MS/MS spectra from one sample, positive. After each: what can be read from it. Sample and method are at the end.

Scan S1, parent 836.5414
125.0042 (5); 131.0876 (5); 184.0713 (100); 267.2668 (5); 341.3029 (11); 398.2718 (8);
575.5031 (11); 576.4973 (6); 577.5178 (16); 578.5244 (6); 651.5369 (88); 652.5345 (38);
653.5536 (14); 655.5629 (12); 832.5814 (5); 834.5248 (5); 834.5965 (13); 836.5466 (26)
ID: The ion is C46H79NO10P+. Likely class: Glycerophospholipids. Estimated probability 0.98. tR 541 s.
Peaks: 836.5466: C46H79NO10P+ precursor; 655.5629: C43H75O4+; 653.5536: C43H73O4+; 577.5178: C37H69O4+; 576.4973: C36H66NO4+; 575.5031: C37H67O4+; 341.3029: C21H41O3+; 267.2668: C18H35O+

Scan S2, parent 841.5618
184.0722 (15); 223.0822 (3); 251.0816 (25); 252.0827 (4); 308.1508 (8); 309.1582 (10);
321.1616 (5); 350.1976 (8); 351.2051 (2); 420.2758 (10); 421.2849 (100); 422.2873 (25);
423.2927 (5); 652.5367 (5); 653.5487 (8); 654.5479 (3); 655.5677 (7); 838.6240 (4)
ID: The ion is C54H73N4O4+. Likely class: Anthracenes. Estimated probability 0.97. tR 623 s.
Peaks: 309.1582: C19H21N2O2+; 251.0816: C15H11N2O2+; 184.0722: C7H10N3O3+

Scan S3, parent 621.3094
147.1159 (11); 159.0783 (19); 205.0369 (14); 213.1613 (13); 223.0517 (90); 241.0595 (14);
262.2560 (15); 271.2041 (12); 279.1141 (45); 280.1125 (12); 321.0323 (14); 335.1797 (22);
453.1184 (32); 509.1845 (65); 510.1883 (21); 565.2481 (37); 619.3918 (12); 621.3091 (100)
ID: Ion C33H51O7P2+, likely [M+H]+ of C33H50O7P2; structure open. Estimated probability 0.92. tR 589 s.
Ranked candidates for C33H50O7P2 [M+H]+: CC(C)(C)c1ccc(OP2OCC3(CO2)COP(=O)(Oc2ccc(C(C)(C)C)cc2C(C)(C)C)OC3)c(C(C)(C)C)c1 13%; none of these 87%
Peaks: 621.3091: C33H51O7P2+ precursor; 565.2481: C29H43O7P2+ (C4H8 lost); 509.1845: C25H35O7P2+; 453.1184: C21H27O7P2+; 335.1797: C26H23+; 271.2041: C19H27O+; 223.0517: C11H12O3P+; 205.0369: C4H15O5P2+; 147.1159: C11H15+

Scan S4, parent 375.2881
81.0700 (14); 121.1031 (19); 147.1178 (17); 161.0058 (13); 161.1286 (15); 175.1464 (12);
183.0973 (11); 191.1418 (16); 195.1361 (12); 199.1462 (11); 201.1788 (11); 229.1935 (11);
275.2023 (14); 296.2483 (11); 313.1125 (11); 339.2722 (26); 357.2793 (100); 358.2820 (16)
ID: The ion is C24H39O3+. Likely class: Steroids and steroid derivatives. Estimated probability 0.99. tR 227 s.
Peaks: 357.2793: C24H37O2+ (H2O lost); 275.2023: C18H27O2+; 229.1935: C17H25+; 199.1462: C15H19+; 195.1361: C12H19O2+; 191.1418: C13H19O+; 175.1464: C13H19+; 147.1178: C11H15+; 81.0700: C6H9+

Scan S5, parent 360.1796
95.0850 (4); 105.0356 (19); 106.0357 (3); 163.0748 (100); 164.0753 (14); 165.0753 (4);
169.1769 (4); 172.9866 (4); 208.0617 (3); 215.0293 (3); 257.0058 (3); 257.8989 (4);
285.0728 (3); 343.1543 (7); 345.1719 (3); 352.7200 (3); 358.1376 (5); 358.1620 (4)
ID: The ion is C20H26NO5+. Another ion of the same compound would help confirm this. Estimated probability 0.95. tR 289 s.
Peaks: 343.1543: C20H23O5+ (NH3 lost); 163.0748: C10H11O2+

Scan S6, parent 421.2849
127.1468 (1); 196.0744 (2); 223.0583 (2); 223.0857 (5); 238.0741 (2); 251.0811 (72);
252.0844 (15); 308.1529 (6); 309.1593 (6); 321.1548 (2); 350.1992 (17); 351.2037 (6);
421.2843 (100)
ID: Ion C27H37N2O2+, likely [M+H]+ of C27H36N2O2; structure open. Estimated probability 0.99. tR 618 s.
Ranked candidates for C27H36N2O2 [M+H]+: CCCCCCCCNc1ccc(NCCCCC)c2c1C(=O)c1ccccc1C2=O (in silico) 12%; 1-(2-ethylhexylamino)-4-(pentylamino)anthracene-9,10-dione, CCCCCNc1ccc(NCC(CC)CCCC)c2c1C(=O)c1ccccc1C2=O 9%; none of these 79%
Peaks: 421.2843: C27H37N2O2+ precursor; 309.1593: C19H21N2O2+; 251.0811: C15H11N2O2+; 223.0857: C14H11N2O+

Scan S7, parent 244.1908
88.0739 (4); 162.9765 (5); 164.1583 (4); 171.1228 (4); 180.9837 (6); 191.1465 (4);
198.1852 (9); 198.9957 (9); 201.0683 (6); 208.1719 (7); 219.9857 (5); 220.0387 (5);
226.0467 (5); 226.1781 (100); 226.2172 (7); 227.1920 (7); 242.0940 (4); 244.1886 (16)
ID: Ion C13H26NO3+, likely [M+H]+ of C13H25NO3; structure open. Estimated probability 0.94. tR 168 s.
Ranked candidates for C13H25NO3 [M+H]+: N-Undecanoylglycine, CCCCCCCCCCC(=O)NCC(=O)O 31%; none of these 69%
Peaks: 244.1886: C13H26NO3+ precursor; 226.1781: C13H24NO2+ (H2O lost); 198.1852: C12H24NO+ (CH2O2 lost)

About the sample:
Species: Mus musculus
Acquired on: maXis
Preparation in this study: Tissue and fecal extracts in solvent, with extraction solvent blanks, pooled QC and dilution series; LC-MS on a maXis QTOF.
Project: CalTech murine model autism study
